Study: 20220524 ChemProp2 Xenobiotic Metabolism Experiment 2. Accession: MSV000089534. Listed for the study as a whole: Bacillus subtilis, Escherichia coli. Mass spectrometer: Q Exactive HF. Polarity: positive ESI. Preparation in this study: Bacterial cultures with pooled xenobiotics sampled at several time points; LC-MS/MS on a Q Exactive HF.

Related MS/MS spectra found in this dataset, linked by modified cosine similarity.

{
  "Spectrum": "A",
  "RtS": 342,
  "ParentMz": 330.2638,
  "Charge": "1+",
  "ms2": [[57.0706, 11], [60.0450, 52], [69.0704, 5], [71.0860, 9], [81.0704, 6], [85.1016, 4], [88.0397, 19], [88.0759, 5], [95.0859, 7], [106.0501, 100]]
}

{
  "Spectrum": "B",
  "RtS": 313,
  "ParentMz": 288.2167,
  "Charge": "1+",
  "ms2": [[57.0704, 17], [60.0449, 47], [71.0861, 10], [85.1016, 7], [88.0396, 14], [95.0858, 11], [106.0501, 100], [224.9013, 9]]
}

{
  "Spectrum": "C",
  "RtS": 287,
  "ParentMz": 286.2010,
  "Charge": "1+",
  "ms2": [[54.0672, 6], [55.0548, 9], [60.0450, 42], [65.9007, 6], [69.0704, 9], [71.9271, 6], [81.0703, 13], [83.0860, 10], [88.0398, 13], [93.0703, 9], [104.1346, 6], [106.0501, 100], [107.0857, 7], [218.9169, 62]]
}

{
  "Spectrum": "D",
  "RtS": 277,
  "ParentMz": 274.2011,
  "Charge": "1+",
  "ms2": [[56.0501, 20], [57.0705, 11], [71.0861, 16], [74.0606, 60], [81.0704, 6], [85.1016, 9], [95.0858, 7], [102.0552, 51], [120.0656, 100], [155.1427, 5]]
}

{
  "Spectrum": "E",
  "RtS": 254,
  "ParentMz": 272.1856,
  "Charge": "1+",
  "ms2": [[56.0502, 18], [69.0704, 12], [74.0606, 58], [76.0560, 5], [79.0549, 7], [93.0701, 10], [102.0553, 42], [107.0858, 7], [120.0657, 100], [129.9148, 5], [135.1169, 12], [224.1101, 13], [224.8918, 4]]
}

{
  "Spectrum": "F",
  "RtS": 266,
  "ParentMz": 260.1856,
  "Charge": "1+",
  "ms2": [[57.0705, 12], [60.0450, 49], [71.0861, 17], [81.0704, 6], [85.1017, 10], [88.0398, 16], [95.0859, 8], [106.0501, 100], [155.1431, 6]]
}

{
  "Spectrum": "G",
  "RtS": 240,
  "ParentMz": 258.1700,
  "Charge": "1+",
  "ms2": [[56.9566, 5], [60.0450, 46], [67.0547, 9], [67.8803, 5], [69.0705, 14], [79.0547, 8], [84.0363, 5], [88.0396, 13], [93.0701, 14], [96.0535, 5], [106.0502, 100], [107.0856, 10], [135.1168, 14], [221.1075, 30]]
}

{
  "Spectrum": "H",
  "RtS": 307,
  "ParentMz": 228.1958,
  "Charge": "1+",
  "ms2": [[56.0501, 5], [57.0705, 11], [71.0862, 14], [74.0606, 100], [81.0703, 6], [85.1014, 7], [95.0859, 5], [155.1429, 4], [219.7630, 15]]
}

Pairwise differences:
D - F: 14.0155 (+CH2)
B - F: 28.0311 (+C2H4)
A - F: 70.0782 (+C5H10)
F - H: 31.9898 (+O2)
F - G: 2.0157 (+H2)
C - F: 26.0154 (+C2H2)
D - E: 2.0156 (+H2)

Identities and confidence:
F: Ser-C10:0, C13H25NO4, [M+H]+, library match (level 2). SMILES CCCCCCCCCC(=O)NC(CO)C(=O)O
D: Peaks explained: 120.0656 C4H10NO3+, 102.0552 C4H8NO2+, 74.0606 C3H8NO+. Ion C14H28NO4+, likely [M+H]+ of C14H27NO4; structure open. Confidence 1.00.
B: [M+H]+ of C15H29NO4; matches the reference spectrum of CCCCCCCCCCCC(=O)NC(CO)C(=O)O. Chain, branch and double-bond positions are not determined.
A: Ion C18H36NO4+, likely [M+H]+ of C18H35NO4; structure open. Class: Carboxylic acids and derivatives.
H: Main product ions: 74.0606 C3H8NO+, 71.0862 C5H11+. Ion C13H26NO2+, likely [M+H]+ of C13H25NO2; structure open. Confidence 0.91.
G: Composition C13H24NO4+; not identified further.
C: Composition C15H28NO4+; not identified further. Class: Carboxylic acids and derivatives.
E: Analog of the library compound (CCCCCCCCCC(=O)N=C(CO)C(=O)O); mass difference +14.0157, +CH2. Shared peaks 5, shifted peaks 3. Likely C14H25NO4, observed as [M+H]+. Most simply one more CH2 (methylated form or homolog), position undetermined. The link is tentative.
